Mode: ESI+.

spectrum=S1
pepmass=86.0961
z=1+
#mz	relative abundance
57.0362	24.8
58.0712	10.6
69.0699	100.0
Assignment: The ion is C5H12N+. Estimated probability 1.00. It comes off at 305 s.

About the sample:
Organism: Homo sapiens
Acquired on: LTQ Orbitrap Velos (Thermo Scientific)
Preparation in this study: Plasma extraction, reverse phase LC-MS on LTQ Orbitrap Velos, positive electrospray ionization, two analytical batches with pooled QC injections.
Sample: material: maternal plasma
Study: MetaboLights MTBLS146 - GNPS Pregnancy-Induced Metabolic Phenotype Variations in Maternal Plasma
